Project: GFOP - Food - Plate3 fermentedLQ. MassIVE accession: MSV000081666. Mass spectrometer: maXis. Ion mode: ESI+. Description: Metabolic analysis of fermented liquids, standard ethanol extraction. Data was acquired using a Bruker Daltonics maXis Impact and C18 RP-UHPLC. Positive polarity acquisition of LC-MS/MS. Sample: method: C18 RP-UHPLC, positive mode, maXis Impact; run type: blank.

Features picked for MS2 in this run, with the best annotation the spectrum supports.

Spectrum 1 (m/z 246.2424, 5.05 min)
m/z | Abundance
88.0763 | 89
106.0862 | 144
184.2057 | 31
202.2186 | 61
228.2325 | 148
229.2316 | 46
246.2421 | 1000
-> The ion is C14H32NO2+. Class: Fatty Acyls. Confidence 1.00.
Peak assignments: 184.2057 C12H26N+ (loss of C2H6O2) | 202.2186 C12H28NO+ (loss of C2H4O) | 228.2325 C14H30NO+ (loss of H2O) | 246.2421 C14H32NO2+ precursor

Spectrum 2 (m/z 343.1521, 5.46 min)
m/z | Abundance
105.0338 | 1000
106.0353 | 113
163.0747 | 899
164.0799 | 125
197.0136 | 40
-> Di(propylene glycol) dibenzoate, CC(COCC(C)OC(=O)c1ccccc1)OC(=O)c1ccccc1 or a close isomer (C20H22O5, [M+H]+). Class: Benzene and substituted derivatives. Confidence 0.90.
Peak assignments: 105.0338 C7H5O+ | 163.0747 C10H11O2+
Possible structures for C20H22O5 [M+H]+ (probability): Di(propylene glycol) dibenzoate, CC(COCC(C)OC(=O)c1ccccc1)OC(=O)c1ccccc1 (30%) | 2-(2-benzoyloxypropoxy)propyl benzoate, CC(COC(=O)c1ccccc1)OCC(C)OC(=O)c1ccccc1 (15%) | 3-(3-benzoyloxypropoxy)propyl benzoate, O=C(OCCCOCCCOC(=O)c1ccccc1)c1ccccc1 (11%) | 2-(1-benzoyloxypropan-2-yloxy)propyl benzoate, CC(COC(=O)c1ccccc1)OC(C)COC(=O)c1ccccc1 (6%) | none of these (38%)

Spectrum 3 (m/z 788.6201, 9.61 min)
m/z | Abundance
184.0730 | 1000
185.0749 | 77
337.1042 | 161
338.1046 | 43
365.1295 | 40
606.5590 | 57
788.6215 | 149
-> Fragments are those of a phosphatidylcholine. Mass fits PC 36:1, C44H86NO8P, as [M+H]+.
Peak assignments: 184.0730 C5H15NO4P+ | 788.6215 C44H87NO8P+ precursor

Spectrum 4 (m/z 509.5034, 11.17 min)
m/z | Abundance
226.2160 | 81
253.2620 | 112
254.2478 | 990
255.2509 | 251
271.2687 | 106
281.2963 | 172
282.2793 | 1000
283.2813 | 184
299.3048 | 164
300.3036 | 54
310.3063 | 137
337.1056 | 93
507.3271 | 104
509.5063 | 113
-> C32H65N2O2+; most likely C32H64N2O2 as [M+H]+. No structure assigned. Class: Fatty Acyls. Confidence 0.95.
Peak assignments: 226.2160 C14H28NO+ | 254.2478 C16H32NO+ | 281.2963 C18H37N2+ | 282.2793 C18H36NO+ | 299.3048 C18H39N2O+ | 509.5063 C32H65N2O2+ precursor
Possible structures for C32H64N2O2 [M+H]+ (probability): N-[2-(tetradecanoylamino)ethyl]hexadecanamide, CCCCCCCCCCCCCCCC(=O)NCCNC(=O)CCCCCCCCCCCCC (50%) | none of these (50%)
